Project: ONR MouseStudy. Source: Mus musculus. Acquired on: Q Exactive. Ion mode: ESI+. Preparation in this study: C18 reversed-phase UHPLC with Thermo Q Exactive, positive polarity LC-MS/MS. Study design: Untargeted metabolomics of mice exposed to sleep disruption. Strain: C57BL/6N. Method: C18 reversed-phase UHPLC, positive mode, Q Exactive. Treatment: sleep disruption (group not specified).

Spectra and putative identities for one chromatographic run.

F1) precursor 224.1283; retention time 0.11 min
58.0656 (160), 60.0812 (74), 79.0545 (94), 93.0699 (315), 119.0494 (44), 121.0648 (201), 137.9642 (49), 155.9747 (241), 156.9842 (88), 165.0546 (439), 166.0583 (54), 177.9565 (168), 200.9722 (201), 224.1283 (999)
Ion formula C12H18NO3+; adduct and structure open. Confidence 1.00.
Peak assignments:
58.0656: C3H8N+ loss of C9H10O3
60.0812: C3H10N+ loss of C9H8O3
79.0545: C6H7+ loss of C6H11NO3
93.0699: C7H9+ loss of C5H9NO3
119.0494: C8H7O+ loss of C4H11NO2
121.0648: C8H9O+ loss of C4H9NO2
165.0546: C9H9O3+ loss of C3H9N
224.1283: C12H18NO3+ precursor

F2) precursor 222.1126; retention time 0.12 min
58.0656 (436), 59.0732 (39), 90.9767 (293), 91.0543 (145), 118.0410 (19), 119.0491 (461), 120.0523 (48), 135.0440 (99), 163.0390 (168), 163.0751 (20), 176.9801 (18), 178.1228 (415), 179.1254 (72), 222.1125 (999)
Ion formula C12H16NO3+; adduct and structure open. Confidence 1.00.
Candidates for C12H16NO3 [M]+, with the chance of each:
C[N+](C)(C)CC(=O)c1ccc(C(=O)O)cc1 (in silico) (0.09)
C[N+](C)(C)C(C(=O)O)C(=O)c1ccccc1 (in silico) (0.07)
something else (0.84)
Peak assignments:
58.0656: C3H8N+ loss of C9H8O3
91.0543: C7H7+ loss of C5H9NO3
119.0491: C8H7O+ loss of C4H9NO2
135.0440: C8H7O2+ loss of C4H9NO
163.0390: C9H7O3+ loss of C3H9N
163.0751: C10H11O2+ loss of C2H5NO
178.1228: C11H16NO+ loss of CO2
222.1125: C12H16NO3+ precursor

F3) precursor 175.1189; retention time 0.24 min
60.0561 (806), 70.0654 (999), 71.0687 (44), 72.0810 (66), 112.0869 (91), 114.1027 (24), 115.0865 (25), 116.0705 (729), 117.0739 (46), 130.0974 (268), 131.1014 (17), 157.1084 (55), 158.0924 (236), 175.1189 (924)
[M+H]+ of Arginine (C6H14N4O2); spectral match. N=C(N)NCCCC(N)C(=O)O. Compound class: Carboxylic acids and derivatives.
Peak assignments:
70.0654: C4H8N+ loss of C2H7N3O2
72.0810: C4H10N+ loss of C2H5N3O2
112.0869: C5H10N3+ loss of CH5NO2
114.1027: C5H12N3+ loss of CH3NO2
115.0865: C5H11N2O+ loss of CH4N2O
116.0705: C5H10NO2+ (piece *CCCC(N)C(=O)O)
130.0974: C5H12N3O+ loss of CH3NO
157.1084: C6H13N4O+ loss of H2O
158.0924: C6H12N3O2+ loss of NH3
175.1189: C6H15N4O2+ precursor

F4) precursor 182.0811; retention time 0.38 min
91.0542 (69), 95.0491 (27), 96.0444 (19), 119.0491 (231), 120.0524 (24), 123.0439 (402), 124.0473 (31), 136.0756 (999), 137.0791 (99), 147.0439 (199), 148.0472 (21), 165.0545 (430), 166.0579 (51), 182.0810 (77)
[M+H]+ of Tyrosine (C9H11NO3); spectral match. NC(Cc1ccc(O)cc1)C(=O)O. Belongs to Carboxylic acids and derivatives.
Peak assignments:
91.0542: C7H7+ loss of C2H5NO3
95.0491: C6H7O+ loss of C3H5NO2
119.0491: C8H7O+ loss of CH5NO2
123.0439: C7H7O2+ loss of C2H5NO
136.0756: C8H10NO+ loss of CH2O2
147.0439: C9H7O2+ loss of H2O + NH3
165.0545: C9H9O3+ loss of NH3
182.0810: C9H12NO3+ precursor

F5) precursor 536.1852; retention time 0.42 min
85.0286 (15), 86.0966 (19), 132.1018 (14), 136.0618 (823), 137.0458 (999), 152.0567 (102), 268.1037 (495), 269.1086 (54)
Not annotated.

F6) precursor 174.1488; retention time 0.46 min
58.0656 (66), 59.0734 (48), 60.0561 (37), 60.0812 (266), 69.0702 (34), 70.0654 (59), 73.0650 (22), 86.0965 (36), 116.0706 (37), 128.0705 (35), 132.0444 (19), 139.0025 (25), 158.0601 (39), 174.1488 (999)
Ion formula C9H20NO2+; adduct and structure open. Confidence 0.99.
Peak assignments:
58.0656: C3H8N+ loss of C6H12O2
60.0812: C3H10N+ loss of C6H10O2
69.0702: C5H9+ loss of C4H11NO2
70.0654: C4H8N+ loss of C5H12O2
73.0650: C4H9O+ loss of C5H11NO
86.0965: C5H12N+ loss of C4H8O2
116.0706: C5H10NO2+ loss of C4H10
174.1488: C9H20NO2+ precursor

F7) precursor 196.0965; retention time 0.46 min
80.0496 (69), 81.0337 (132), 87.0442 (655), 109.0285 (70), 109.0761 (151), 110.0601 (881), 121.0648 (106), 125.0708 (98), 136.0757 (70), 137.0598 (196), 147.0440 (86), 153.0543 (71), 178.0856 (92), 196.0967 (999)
Likely formula C10H13NO3 ([M+H]+, ion C10H14NO3+). Confidence 0.71.
Peak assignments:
80.0496: C5H6N+ loss of C5H8O3
81.0337: C5H5O+ loss of C5H9NO2
87.0442: C4H7O2+ loss of C6H7NO
109.0285: C6H5O2+ loss of C4H9NO
110.0601: C6H8NO+ loss of C4H6O2
121.0648: C8H9O+ loss of C2H5NO2
136.0757: C8H10NO+ loss of C2H4O2
137.0598: C8H9O2+ loss of C2H5NO
147.0440: C9H7O2+ loss of CH7NO
153.0543: C8H9O3+ loss of C2H5N
178.0856: C10H12NO2+ loss of H2O
196.0967: C10H14NO3+ precursor

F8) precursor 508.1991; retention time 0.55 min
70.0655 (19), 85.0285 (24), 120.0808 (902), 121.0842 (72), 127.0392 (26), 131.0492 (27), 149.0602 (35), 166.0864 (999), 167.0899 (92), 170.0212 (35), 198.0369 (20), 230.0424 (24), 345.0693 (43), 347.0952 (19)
No annotation.

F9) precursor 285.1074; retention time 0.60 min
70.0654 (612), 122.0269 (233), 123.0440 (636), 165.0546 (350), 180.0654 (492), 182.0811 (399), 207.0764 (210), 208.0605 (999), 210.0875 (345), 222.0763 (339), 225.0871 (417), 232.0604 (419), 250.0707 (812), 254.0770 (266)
Best ion formula, uncertain: C12H17N2O6+. Confidence 0.70.
Peak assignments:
70.0654: C4H8N+
123.0440: C7H7O2+ loss of C5H10N2O4
165.0546: C9H9O3+ loss of C3H8N2O3
180.0654: C9H10NO3+ loss of C3H7NO3
182.0811: C9H12NO3+ loss of C3H5NO3
207.0764: C10H11N2O3+ loss of C2H6O3
208.0605: C10H10NO4+ loss of C2H7NO2
210.0875: C11H14O4+•
222.0763: C11H12NO4+ loss of CH5NO2
225.0871: C10H13N2O4+ loss of C2H4O2
232.0604: C12H10NO4+ loss of 2 H2O + NH3
250.0707: C12H12NO5+ loss of H2O + NH3

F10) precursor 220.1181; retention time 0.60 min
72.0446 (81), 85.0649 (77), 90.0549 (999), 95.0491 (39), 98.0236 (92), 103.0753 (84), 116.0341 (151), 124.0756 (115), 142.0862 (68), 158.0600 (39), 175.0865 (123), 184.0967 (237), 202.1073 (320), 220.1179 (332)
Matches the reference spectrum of pantothenic acid. Formula C9H17NO5, ion [M+H]+, structure CC(C)(CO)C(O)C(=O)NCCC(=O)O. A positional isomer or stereoisomer could give the same spectrum. Belongs to Organooxygen compounds.
Peak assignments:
72.0446: C3H6NO+ loss of C6H12O4
85.0649: C5H9O+ loss of C4H9NO4
90.0549: C3H8NO2+ loss of C6H10O3
95.0491: C6H7O+ loss of C3H11NO4
98.0236: C4H4NO2+ loss of C5H14O3
103.0753: C5H11O2+ (piece *C(O)C(C)(C)CO)
116.0341: C4H6NO3+ (piece *C(=O)NCCC(=O)O)
124.0756: C7H10NO+ loss of C2H8O4
142.0862: C7H12NO2+ loss of C2H6O3
184.0967: C9H14NO3+ loss of 2 H2O
202.1073: C9H16NO4+ loss of H2O
220.1179: C9H18NO5+ precursor

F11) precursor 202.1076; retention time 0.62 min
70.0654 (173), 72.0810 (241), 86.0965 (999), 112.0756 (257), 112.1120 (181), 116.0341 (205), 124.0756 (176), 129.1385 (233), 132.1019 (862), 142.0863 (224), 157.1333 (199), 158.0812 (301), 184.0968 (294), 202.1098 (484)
Ion formula C9H16NO4+; adduct and structure open. Confidence 0.99.
Peak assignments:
70.0654: C4H8N+ loss of C5H8O4
72.0810: C4H10N+ loss of C5H6O4
86.0965: C5H12N+ loss of C4H4O4
112.0756: C6H10NO+ loss of C3H6O3
112.1120: C7H14N+ loss of C2H2O4
116.0341: C4H6NO3+ loss of C5H10O
124.0756: C7H10NO+ loss of C2H6O3
132.1019: C6H14NO2+ loss of C3H2O2
142.0863: C7H12NO2+ loss of C2H4O2
158.0812: C7H12NO3+ loss of C2H4O
184.0968: C9H14NO3+ loss of H2O
202.1098: C9H16NO4+ precursor

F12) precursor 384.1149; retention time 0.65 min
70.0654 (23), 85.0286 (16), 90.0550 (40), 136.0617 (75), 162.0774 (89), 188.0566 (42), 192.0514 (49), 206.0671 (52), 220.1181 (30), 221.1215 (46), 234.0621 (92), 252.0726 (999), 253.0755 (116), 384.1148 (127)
Putatively S-N6-succinyladenosine (C14H17N5O8, [M+H]+): O=C(O)CC(Nc1ncnc2c1ncn2C1OC(CO)C(O)C1O)C(=O)O Stereochemistry is not determined. Belongs to Nucleosides, nucleotides, and analogues > Purine nucleosides.
Peak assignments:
85.0286: C4H5O2+
136.0617: C5H6N5+ protonated adenine
162.0774: C7H8N5+
188.0566: C8H6N5O+ loss of C6H12O7
252.0726: C9H10N5O4+ (piece *n1cnc2c(NC(CC(=O)O)C(=O)O)ncnc21)
384.1148: C14H18N5O8+ precursor

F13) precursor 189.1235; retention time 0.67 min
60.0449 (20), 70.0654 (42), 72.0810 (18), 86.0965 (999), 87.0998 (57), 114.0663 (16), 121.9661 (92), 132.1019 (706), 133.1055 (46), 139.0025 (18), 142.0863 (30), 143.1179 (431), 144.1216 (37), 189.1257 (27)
Ion formula C8H17N2O3+; adduct and structure open. Likely class: Carboxylic acids and derivatives. Confidence 1.00.
Peak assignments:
70.0654: C4H8N+ loss of C4H9NO3
86.0965: C5H12N+ loss of C3H5NO3
132.1019: C6H14NO2+ loss of C2H3NO
143.1179: C7H15N2O+ loss of CH2O2

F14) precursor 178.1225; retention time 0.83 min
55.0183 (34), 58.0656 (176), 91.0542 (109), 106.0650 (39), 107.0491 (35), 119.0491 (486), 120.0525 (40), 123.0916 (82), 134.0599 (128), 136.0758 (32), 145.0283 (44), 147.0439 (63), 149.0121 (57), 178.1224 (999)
Likely formula C11H15NO ([M+H]+, ion C11H16NO+). Confidence 0.99.
Candidates, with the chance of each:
Deterenol, CC(C)NCC(O)c1ccc(O)cc1 as [M+H-H2O]+ (0.07)
[(E)-2-(4-hydroxyphenyl)ethenyl]-trimethylazanium, C[N+](C)(C)C=Cc1ccc(O)cc1 as [M]+ (0.04)
something else (0.89)
Peak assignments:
55.0183: C3H3O+ loss of C8H13N
58.0656: C3H8N+ loss of C8H8O
91.0542: C7H7+ loss of C4H9NO
106.0650: C7H8N+ loss of C4H8O
107.0491: C7H7O+ loss of C4H9N
119.0491: C8H7O+ loss of C3H9N
134.0599: C8H8NO+ loss of C3H8
136.0758: C8H10NO+ loss of C3H6
178.1224: C11H16NO+ precursor

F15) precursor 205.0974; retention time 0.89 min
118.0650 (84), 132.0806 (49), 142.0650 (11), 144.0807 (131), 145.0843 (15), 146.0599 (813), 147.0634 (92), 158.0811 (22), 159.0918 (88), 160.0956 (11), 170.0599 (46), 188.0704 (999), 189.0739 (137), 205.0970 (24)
Level 2: Tryptophan | C11H12N2O2 | [M+H]+ | NC(Cc1c[nH]c2ccccc12)C(=O)O The isomer O=C(O)CNCc1c[nH]c2ccccc12 fits about as well. (Indoles and derivatives).
Peak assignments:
118.0650: C8H8N+ loss of C3H5NO2
132.0806: C9H10N+ loss of C2H3NO2
142.0650: C10H8N+ loss of CH5NO2
144.0807: C10H10N+ loss of CH3NO2
146.0599: C9H8NO+ loss of C2H5NO
159.0918: C10H11N2+ loss of CH2O2
170.0599: C11H8NO+ loss of H2O + NH3
188.0704: C11H10NO2+ loss of NH3
205.0970: C11H13N2O2+ precursor

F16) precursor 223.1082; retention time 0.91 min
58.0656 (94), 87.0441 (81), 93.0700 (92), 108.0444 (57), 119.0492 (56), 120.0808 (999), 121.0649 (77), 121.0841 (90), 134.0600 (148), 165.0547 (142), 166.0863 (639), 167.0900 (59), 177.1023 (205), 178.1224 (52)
Putatively Glycyl-L-phenylalanine (C11H14N2O3, [M+H]+): NCC(=O)NC(Cc1ccccc1)C(=O)O. Compound class: Carboxylic acids and derivatives.
Peak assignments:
58.0656: C3H8N+ loss of C8H7NO3
87.0441: C4H7O2+ loss of C7H8N2O
93.0700: C7H9+ (piece *Cc1ccccc1)
108.0444: C6H6NO+ loss of C5H9NO2
119.0492: C8H7O+ loss of C3H8N2O2
120.0808: C8H10N+ phenylalanine immonium
121.0649: C8H9O+ loss of C3H6N2O2
134.0600: C8H8NO+ loss of C3H7NO2
165.0547: C9H9O3+ loss of C2H6N2
166.0863: C9H12NO2+ (piece *NC(Cc1ccccc1)C(=O)O)
177.1023: C10H13N2O+ loss of CH2O2

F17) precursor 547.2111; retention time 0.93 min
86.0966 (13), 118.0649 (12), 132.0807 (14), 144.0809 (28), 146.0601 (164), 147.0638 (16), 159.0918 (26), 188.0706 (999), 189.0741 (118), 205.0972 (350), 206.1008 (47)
Not annotated.

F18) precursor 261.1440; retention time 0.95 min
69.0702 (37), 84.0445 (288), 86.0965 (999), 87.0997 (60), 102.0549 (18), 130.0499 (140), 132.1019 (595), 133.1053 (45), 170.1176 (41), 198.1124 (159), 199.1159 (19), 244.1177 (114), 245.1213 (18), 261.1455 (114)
C11H20N2O5, seen as [M+H]+. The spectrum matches gamma-Glutamylleucine, C(C)(C)CC(NC(=O)CCC(N)C(=O)O)C(=O)O (MSI level 2). Stereochemistry is not determined. Class: Carboxylic acids and derivatives.
Peak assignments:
84.0445: C4H6NO+ loss of C7H15NO4
86.0965: C5H12N+ loss of C6H9NO5
102.0549: C4H8NO2+ loss of C7H13NO3
130.0499: C5H8NO3+ loss of C6H13NO2
132.1019: C6H14NO2+ loss of C5H7NO3
170.1176: C9H16NO2+ loss of C2H5NO3
198.1124: C10H16NO3+ loss of CH5NO2
244.1177: C11H18NO5+ loss of NH3
261.1455: C11H21N2O5+ precursor

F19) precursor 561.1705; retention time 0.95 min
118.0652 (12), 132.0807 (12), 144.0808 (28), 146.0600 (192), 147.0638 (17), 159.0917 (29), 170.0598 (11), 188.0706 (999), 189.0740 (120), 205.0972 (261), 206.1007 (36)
Unknown.

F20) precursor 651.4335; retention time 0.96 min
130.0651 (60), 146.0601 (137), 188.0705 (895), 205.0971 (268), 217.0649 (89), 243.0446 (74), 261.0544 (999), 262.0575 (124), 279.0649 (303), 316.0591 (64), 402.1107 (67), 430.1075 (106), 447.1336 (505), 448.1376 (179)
No confident match or formula.
